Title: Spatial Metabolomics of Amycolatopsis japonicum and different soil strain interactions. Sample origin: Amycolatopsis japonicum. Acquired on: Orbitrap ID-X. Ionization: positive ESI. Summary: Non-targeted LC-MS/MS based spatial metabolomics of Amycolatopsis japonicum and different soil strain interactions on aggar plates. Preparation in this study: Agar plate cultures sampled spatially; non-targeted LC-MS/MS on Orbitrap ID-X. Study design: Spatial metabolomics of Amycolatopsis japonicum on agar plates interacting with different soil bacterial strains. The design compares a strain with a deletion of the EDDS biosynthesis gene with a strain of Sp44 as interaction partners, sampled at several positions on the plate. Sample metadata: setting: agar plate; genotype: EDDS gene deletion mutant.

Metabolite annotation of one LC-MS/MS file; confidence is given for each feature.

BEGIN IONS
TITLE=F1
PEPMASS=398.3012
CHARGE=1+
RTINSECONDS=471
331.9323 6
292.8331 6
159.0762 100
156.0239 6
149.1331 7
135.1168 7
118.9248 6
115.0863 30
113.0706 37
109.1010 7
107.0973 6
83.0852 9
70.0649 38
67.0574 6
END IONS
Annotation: Ion C21H40N3O4+, likely [M+H]+ of C21H39N3O4; structure open.
Peak assignments: 159.0762 C6H11N2O3+; 149.1331 C11H17+; 135.1168 C10H15+; 115.0863 C5H11N2O+; 113.0706 C5H9N2O+; 109.1010 C8H13+; 83.0852 C6H11+; 70.0649 C4H8N+

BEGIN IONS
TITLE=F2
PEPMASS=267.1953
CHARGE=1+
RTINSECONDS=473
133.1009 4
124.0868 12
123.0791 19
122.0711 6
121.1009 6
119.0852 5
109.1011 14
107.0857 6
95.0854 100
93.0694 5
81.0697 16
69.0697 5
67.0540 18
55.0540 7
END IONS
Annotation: Composition C16H27O3+; not identified further.
Peak assignments: 133.1009 C10H13+; 121.1009 C9H13+; 119.0852 C9H11+; 109.1011 C8H13+; 107.0857 C8H11+; 95.0854 C7H11+; 93.0694 C7H9+; 81.0697 C6H9+; 69.0697 C5H9+; 67.0540 C5H7+; 55.0540 C4H7+

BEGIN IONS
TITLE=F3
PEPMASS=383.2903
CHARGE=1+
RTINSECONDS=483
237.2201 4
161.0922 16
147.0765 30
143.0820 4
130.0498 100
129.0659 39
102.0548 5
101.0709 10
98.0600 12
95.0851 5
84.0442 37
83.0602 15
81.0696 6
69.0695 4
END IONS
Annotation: C21H38N2O4, seen as [M+H]+: FA 16:1 amide of glutamine.
Peak assignments: 147.0765 C5H11N2O3+; 130.0498 C5H8NO3+; 129.0659 C5H9N2O2+; 102.0548 C4H8NO2+; 101.0709 C4H9N2O+; 95.0851 C7H11+; 84.0442 C4H6NO+; 83.0602 C4H7N2+; 81.0696 C6H9+; 69.0695 C5H9+

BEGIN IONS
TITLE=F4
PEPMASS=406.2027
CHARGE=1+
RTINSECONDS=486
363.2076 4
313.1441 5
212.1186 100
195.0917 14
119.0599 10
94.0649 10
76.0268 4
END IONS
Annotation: Composition C26H24N5+; not identified further.
Peak assignments: 313.1441 C20H17N4+ (C6H7N lost); 212.1186 C13H14N3+; 195.0917 C13H11N2+; 119.0599 C7H7N2+; 94.0649 C6H8N+

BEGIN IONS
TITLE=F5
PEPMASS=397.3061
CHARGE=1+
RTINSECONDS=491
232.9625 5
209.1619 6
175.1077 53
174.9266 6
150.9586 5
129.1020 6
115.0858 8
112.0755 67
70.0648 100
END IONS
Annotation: Ion C22H41N2O4+, likely [M+H]+ of C22H40N2O4; structure open.
Peak assignments: 175.1077 C7H15N2O3+; 129.1020 C6H13N2O+; 115.0858 C5H11N2O+; 112.0755 C6H10NO+; 70.0648 C4H8N+

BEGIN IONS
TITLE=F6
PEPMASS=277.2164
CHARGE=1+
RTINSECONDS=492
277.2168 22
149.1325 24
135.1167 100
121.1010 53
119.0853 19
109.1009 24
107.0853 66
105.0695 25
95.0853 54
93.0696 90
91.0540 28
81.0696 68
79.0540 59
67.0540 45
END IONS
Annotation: Composition C18H29O2+; not identified further.
Peak assignments: 277.2168 C18H29O2+ (precursor); 149.1325 C11H17+; 135.1167 C10H15+; 121.1010 C9H13+; 119.0853 C9H11+; 109.1009 C8H13+; 107.0853 C8H11+; 105.0695 C8H9+; 95.0853 C7H11+; 93.0696 C7H9+; 91.0540 C7H7+; 81.0696 C6H9+; 79.0540 C6H7+; 67.0540 C5H7+

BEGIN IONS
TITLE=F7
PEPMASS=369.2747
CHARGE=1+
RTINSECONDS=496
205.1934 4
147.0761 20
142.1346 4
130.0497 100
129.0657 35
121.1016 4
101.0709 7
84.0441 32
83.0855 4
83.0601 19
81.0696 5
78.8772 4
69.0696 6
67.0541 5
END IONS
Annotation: Ion C20H37N2O4+, likely [M+H]+ of C20H36N2O4; structure open.
Peak assignments: 147.0761 C5H11N2O3+; 130.0497 C5H8NO3+; 129.0657 C5H9N2O2+; 101.0709 C4H9N2O+; 84.0441 C4H6NO+; 83.0601 C4H7N2+; 81.0696 C6H9+; 69.0696 C5H9+; 67.0541 C5H7+

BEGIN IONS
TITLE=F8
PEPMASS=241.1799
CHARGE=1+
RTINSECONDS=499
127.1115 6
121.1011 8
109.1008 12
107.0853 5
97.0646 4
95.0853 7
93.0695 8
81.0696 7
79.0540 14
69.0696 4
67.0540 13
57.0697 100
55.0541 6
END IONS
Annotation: Ion C14H25O3+, likely [M+H]+ of C14H24O3; structure open.
Peak assignments: 127.1115 C8H15O+; 121.1011 C9H13+; 109.1008 C8H13+; 107.0853 C8H11+; 97.0646 C6H9O+; 95.0853 C7H11+; 93.0695 C7H9+; 81.0696 C6H9+; 79.0540 C6H7+; 69.0696 C5H9+; 67.0540 C5H7+; 57.0697 C4H9+; 55.0541 C4H7+

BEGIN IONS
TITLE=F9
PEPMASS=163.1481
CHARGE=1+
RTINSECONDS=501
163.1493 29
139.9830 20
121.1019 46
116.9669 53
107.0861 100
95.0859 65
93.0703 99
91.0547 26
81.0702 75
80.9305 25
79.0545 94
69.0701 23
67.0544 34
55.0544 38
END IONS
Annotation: Composition C12H19+; not identified further.
Peak assignments: 163.1493 C12H19+ (precursor); 121.1019 C9H13+ (C3H6 lost); 107.0861 C8H11+ (C4H8 lost); 95.0859 C7H11+ (C5H8 lost); 93.0703 C7H9+ (C5H10 lost); 91.0547 C7H7+ (C5H12 lost); 81.0702 C6H9+ (C6H10 lost); 79.0545 C6H7+ (C6H12 lost); 69.0701 C5H9+ (C7H10 lost); 67.0544 C5H7+ (C7H12 lost); 55.0544 C4H7+

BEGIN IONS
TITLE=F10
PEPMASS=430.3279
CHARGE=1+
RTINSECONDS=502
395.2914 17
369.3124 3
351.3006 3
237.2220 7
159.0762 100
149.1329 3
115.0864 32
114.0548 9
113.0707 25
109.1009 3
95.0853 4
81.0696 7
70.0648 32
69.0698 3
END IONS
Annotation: Best ion formula, uncertain: C22H44N3O5+.
Peak assignments: 159.0762 C6H11N2O3+; 115.0864 C5H11N2O+; 114.0548 C5H8NO2+; 113.0707 C5H9N2O+; 95.0853 C7H11+; 81.0696 C6H9+; 70.0648 C4H8N+

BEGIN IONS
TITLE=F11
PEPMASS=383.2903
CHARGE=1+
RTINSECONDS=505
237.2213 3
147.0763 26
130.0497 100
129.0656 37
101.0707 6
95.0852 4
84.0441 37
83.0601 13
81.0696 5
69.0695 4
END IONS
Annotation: Lipid FA 16:1 amide of glutamine (C21H38N2O4, [M+H]+), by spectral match.
Peak assignments: 237.2213 C16H29O+; 147.0763 C5H11N2O3+; 130.0497 C5H8NO3+; 129.0656 C5H9N2O2+; 101.0707 C4H9N2O+; 95.0852 C7H11+; 84.0441 C4H6NO+; 83.0601 C4H7N2+; 81.0696 C6H9+

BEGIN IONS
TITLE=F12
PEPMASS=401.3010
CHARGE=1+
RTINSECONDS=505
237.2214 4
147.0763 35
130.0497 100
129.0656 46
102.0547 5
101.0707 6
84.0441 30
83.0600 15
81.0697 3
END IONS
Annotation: Ion C21H41N2O5+, likely [M+H]+ of C21H40N2O5; structure open. Likely class: Carboxylic acids and derivatives.
Candidates for C21H40N2O5 [M+H]+, with the chance of each: 0.09 CCCCCCCCC(O)CCCCCCC(=O)NC(CCC(N)=O)C(=O)O (in silico); 0.07 3-hydroxyhexadecanoyl glutamine, CCCCCCCCCCCCCC(O)CC(=O)NC(CCC(N)=O)C(=O)O (in silico); 0.05 NC(=O)CCC(NC(=O)CCCCCCCCCCCCCCCO)C(=O)O (in silico); 0.79 other
Peak assignments: 237.2214 C16H29O+; 147.0763 C5H11N2O3+; 130.0497 C5H8NO3+; 129.0656 C5H9N2O2+; 102.0547 C4H8NO2+; 101.0707 C4H9N2O+; 84.0441 C4H6NO+; 83.0600 C4H7N2+

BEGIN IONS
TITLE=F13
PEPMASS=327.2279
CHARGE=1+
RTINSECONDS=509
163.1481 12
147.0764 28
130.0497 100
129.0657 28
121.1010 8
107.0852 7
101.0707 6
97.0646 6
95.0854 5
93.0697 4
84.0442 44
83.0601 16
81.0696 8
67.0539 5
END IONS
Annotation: Composition C17H31N2O4+; not identified further.
Peak assignments: 163.1481 C12H19+; 147.0764 C5H11N2O3+; 130.0497 C5H8NO3+; 129.0657 C5H9N2O2+; 121.1010 C9H13+; 107.0852 C8H11+; 101.0707 C4H9N2O+; 97.0646 C6H9O+; 95.0854 C7H11+; 93.0697 C7H9+; 84.0442 C4H6NO+; 83.0601 C4H7N2+; 81.0696 C6H9+; 67.0539 C5H7+

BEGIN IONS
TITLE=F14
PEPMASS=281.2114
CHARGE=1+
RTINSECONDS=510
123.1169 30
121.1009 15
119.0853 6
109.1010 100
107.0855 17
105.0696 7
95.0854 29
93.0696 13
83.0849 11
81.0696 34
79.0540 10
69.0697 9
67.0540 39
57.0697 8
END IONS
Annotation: Composition C17H29O3+; not identified further.
Peak assignments: 123.1169 C9H15+; 121.1009 C9H13+; 119.0853 C9H11+; 109.1010 C8H13+; 107.0855 C8H11+; 105.0696 C8H9+; 95.0854 C7H11+; 93.0696 C7H9+; 83.0849 C6H11+; 81.0696 C6H9+; 79.0540 C6H7+; 69.0697 C5H9+; 67.0540 C5H7+; 57.0697 C4H9+

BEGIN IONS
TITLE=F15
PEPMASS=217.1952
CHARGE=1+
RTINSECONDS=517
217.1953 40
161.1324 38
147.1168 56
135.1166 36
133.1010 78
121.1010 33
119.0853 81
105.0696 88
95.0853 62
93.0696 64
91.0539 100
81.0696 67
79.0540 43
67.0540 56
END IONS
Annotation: Composition C16H25+; not identified further.
Peak assignments: 217.1953 C16H25+ (precursor); 161.1324 C12H17+ (C4H8 lost); 147.1168 C11H15+ (C5H10 lost); 135.1166 C10H15+ (C6H10 lost); 133.1010 C10H13+ (C6H12 lost); 121.1010 C9H13+ (C7H12 lost); 119.0853 C9H11+ (C7H14 lost); 105.0696 C8H9+; 95.0853 C7H11+; 93.0696 C7H9+; 91.0539 C7H7+; 81.0696 C6H9+; 79.0540 C6H7+; 67.0540 C5H7+

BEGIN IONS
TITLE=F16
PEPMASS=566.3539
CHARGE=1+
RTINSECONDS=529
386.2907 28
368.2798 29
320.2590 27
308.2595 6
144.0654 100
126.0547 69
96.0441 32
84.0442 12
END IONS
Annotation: Ion C27H52NO11+, likely [M+H]+ of C27H51NO11; structure open. Likely class: Organooxygen compounds.
Peak assignments: 386.2907 C21H40NO5+; 368.2798 C21H38NO4+; 144.0654 C6H10NO3+; 126.0547 C6H8NO2+; 96.0441 C5H6NO+; 84.0442 C4H6NO+

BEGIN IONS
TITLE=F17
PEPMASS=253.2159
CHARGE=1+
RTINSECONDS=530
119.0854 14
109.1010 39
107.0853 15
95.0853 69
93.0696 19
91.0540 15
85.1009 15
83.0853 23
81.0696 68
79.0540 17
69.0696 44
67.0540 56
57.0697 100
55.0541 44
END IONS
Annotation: Composition C16H29O2+; not identified further.
Peak assignments: 119.0854 C9H11+; 109.1010 C8H13+; 107.0853 C8H11+; 95.0853 C7H11+; 93.0696 C7H9+; 91.0540 C7H7+; 85.1009 C6H13+; 83.0853 C6H11+; 81.0696 C6H9+; 79.0540 C6H7+; 69.0696 C5H9+; 67.0540 C5H7+; 57.0697 C4H9+; 55.0541 C4H7+

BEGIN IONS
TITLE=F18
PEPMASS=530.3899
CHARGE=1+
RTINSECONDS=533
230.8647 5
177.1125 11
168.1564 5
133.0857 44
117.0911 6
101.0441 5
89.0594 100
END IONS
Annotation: Ion C25H56NO10+, likely [M+NH4]+ of C25H52O10; structure open.
Candidates for C25H52O10 [M+NH4]+, with the chance of each: 0.06 CCCCCCCCOCC(O)COCCOCCOCCOCCOCCOCCOCCO (in silico); 0.04 CCCCC(CC)COCC(O)COCCOCCOCCOCCOCCOCCOCCO (in silico); 0.90 other
Peak assignments: 177.1125 C8H17O4+; 133.0857 C6H13O3+; 117.0911 C6H13O2+; 89.0594 C4H9O2+

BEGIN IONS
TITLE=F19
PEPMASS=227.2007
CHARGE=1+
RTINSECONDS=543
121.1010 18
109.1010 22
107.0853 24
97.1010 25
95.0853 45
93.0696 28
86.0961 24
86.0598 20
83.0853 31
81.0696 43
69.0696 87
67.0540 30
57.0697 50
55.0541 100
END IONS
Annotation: C14H26O2, seen as [M+H]+: FA 14:1.
Peak assignments: 121.1010 C9H13+; 109.1010 C8H13+; 107.0853 C8H11+; 97.1010 C7H13+; 95.0853 C7H11+; 93.0696 C7H9+; 83.0853 C6H11+; 81.0696 C6H9+; 69.0696 C5H9+; 67.0540 C5H7+; 57.0697 C4H9+; 55.0541 C4H7+

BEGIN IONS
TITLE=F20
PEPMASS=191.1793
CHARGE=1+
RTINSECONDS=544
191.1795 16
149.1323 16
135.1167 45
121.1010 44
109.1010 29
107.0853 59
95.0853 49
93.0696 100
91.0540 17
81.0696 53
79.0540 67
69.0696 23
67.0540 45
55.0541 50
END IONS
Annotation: Composition C14H23+; not identified further.
Peak assignments: 191.1795 C14H23+ (precursor); 149.1323 C11H17+ (C3H6 lost); 135.1167 C10H15+ (C4H8 lost); 121.1010 C9H13+ (C5H10 lost); 109.1010 C8H13+ (C6H10 lost); 107.0853 C8H11+ (C6H12 lost); 95.0853 C7H11+ (C7H12 lost); 93.0696 C7H9+ (C7H14 lost); 91.0540 C7H7+; 81.0696 C6H9+; 79.0540 C6H7+; 69.0696 C5H9+; 67.0540 C5H7+; 55.0541 C4H7+

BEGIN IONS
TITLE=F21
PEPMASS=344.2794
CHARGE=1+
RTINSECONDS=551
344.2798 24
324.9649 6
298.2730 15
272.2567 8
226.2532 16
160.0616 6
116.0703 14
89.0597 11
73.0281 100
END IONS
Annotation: Best ion formula, uncertain: C19H38NO4+.
Peak assignments: 344.2798 C19H38NO4+ (precursor); 298.2730 C18H36NO2+ (CH2O2 lost); 226.2532 C15H32N+; 116.0703 C5H10NO2+; 73.0281 C3H5O2+

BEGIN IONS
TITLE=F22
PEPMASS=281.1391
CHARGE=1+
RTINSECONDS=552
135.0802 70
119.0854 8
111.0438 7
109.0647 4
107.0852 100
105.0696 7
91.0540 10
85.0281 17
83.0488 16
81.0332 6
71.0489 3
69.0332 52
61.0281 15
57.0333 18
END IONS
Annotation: Composition C15H21O5+; not identified further.
Candidates for C15H22O6 [M+H-H2O]+, with the chance of each: 0.27 Cc1ccc(C2OC(CO)C(O)C(C(O)CO)O2)cc1C; 0.09 Cc1ccc(C2OCC(O)C(C(O)C(O)CO)O2)cc1C; 0.07 Cc1ccc(C2OCC(O)C(C(O)C(O)CO)O2)c(C)c1; 0.57 other
Peak assignments: 135.0802 C9H11O+; 119.0854 C9H11+; 111.0438 C6H7O2+; 107.0852 C8H11+; 105.0696 C8H9+; 91.0540 C7H7+; 85.0281 C4H5O2+; 83.0488 C5H7O+; 81.0332 C5H5O+; 69.0332 C4H5O+; 61.0281 C2H5O2+; 57.0333 C3H5O+

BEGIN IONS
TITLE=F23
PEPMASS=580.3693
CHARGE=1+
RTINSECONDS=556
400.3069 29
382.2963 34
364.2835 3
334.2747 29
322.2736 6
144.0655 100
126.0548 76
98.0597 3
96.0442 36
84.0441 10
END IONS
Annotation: Ion C28H54NO11+, likely [M+H]+ of C28H53NO11; structure open.
Candidates for C28H53NO11 [M+H]+, with the chance of each: 0.09 CCCCCCCCCCCCCCCC(=O)NC1C(OC2OC(CO)C(O)C(O)C2O)OC(CO)C(O)C1O (in silico); 0.07 CCCCCCCCCCCCCCCC(=O)NC1C(O)OC(CO)C(OC2OC(CO)C(O)C(O)C2O)C1O (in silico); 0.03 CCCCCCCCCCCCCCCC(=O)NC1C(OC2C(O)C(O)C(O)C(O)C2O)OC(CO)C(O)C1O (in silico); 0.81 other
Peak assignments: 322.2736 C20H36NO2+; 144.0655 C6H10NO3+; 126.0548 C6H8NO2+; 96.0442 C5H6NO+; 84.0441 C4H6NO+

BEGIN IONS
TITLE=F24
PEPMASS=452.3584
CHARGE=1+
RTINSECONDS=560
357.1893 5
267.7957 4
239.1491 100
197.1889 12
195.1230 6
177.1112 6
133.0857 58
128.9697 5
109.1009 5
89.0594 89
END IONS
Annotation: Ion C23H50NO7+, likely [M+NH4]+ of C23H46O7; structure open.
Peak assignments: 239.1491 C10H23O6+; 197.1889 C13H25O+; 195.1230 C8H19O5+; 177.1112 C8H17O4+; 133.0857 C6H13O3+; 109.1009 C8H13+; 89.0594 C4H9O2+

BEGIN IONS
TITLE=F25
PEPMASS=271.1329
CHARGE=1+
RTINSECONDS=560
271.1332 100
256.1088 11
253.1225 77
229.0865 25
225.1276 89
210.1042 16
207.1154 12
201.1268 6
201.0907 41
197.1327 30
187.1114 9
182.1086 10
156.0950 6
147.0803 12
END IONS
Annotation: Composition C17H19O3+; not identified further.
Peak assignments: 271.1332 C17H19O3+ (precursor); 256.1088 C16H16O3+•; 253.1225 C17H17O2+ (H2O lost); 229.0865 C14H13O3+ (C3H6 lost); 225.1276 C16H17O+ (CH2O2 lost); 210.1042 C15H14O+•; 201.1268 C14H17O+ (C3H2O2 lost); 201.0907 C13H13O2+ (C4H6O lost); 197.1327 C15H17+ (C2H2O3 lost); 187.1114 C13H15O+ (C4H4O2 lost); 182.1086 C14H14+•; 147.0803 C10H11O+

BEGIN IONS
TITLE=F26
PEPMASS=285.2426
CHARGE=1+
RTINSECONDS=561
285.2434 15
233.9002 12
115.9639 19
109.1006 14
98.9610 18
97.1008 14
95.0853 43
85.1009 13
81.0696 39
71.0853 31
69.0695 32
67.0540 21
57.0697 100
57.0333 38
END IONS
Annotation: Composition C17H33O3+; not identified further.
Peak assignments: 285.2434 C17H33O3+ (precursor); 109.1006 C8H13+; 97.1008 C7H13+; 95.0853 C7H11+; 85.1009 C6H13+; 81.0696 C6H9+; 71.0853 C5H11+; 69.0695 C5H9+; 67.0540 C5H7+; 57.0697 C4H9+; 57.0333 C3H5O+

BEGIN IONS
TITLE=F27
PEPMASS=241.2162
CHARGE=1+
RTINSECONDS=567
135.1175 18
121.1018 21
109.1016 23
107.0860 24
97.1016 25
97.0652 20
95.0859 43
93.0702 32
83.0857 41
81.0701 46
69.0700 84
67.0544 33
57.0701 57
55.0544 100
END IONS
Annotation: Composition C15H29O2+; not identified further.
Peak assignments: 121.1018 C9H13+; 109.1016 C8H13+; 107.0860 C8H11+; 97.1016 C7H13+; 97.0652 C6H9O+; 95.0859 C7H11+; 93.0702 C7H9+; 83.0857 C6H11+; 81.0701 C6H9+; 69.0700 C5H9+; 67.0544 C5H7+; 57.0701 C4H9+; 55.0544 C4H7+

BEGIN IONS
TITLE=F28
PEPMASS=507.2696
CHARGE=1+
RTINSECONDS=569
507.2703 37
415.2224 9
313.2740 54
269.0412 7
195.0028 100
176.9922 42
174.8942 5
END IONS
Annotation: [M+Na]+ of LPG 16:0, C22H45O9P.
Peak assignments: 507.2703 C22H45NaO9P+ (precursor); 313.2740 C19H37O3+; 195.0028 C3H9NaO6P+; 176.9922 C3H7NaO5P+

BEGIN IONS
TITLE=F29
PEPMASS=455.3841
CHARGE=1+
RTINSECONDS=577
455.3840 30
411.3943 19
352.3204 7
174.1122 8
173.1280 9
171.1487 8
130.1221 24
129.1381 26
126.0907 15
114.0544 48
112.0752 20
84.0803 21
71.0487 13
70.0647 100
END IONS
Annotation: Composition C26H51N2O4+; not identified further.
Peak assignments: 455.3840 C26H51N2O4+ (precursor); 411.3943 C25H51N2O2+ (CO2 lost); 352.3204 C22H42NO2+; 174.1122 C8H16NO3+; 173.1280 C8H17N2O2+; 171.1487 C9H19N2O+; 130.1221 C7H16NO+; 129.1381 C7H17N2+; 126.0907 C7H12NO+; 114.0544 C5H8NO2+; 112.0752 C6H10NO+; 84.0803 C5H10N+; 71.0487 C4H7O+; 70.0647 C4H8N+

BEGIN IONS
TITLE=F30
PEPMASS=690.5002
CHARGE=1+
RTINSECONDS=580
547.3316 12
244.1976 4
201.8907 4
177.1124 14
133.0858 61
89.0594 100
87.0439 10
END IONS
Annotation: Ion C33H72NO13+, likely [M+NH4]+ of C33H68O13; structure open.
Candidates for C33H68O13 [M+NH4]+, with the chance of each: 0.53 CCCCCCCCCOCCOCCOCCOCCOCCOCCOCCOCCOCCOCCOCCOCCO; 0.47 other
Peak assignments: 547.3316 C24H51O13+; 177.1124 C8H17O4+; 133.0858 C6H13O3+; 89.0594 C4H9O2+; 87.0439 C4H7O2+
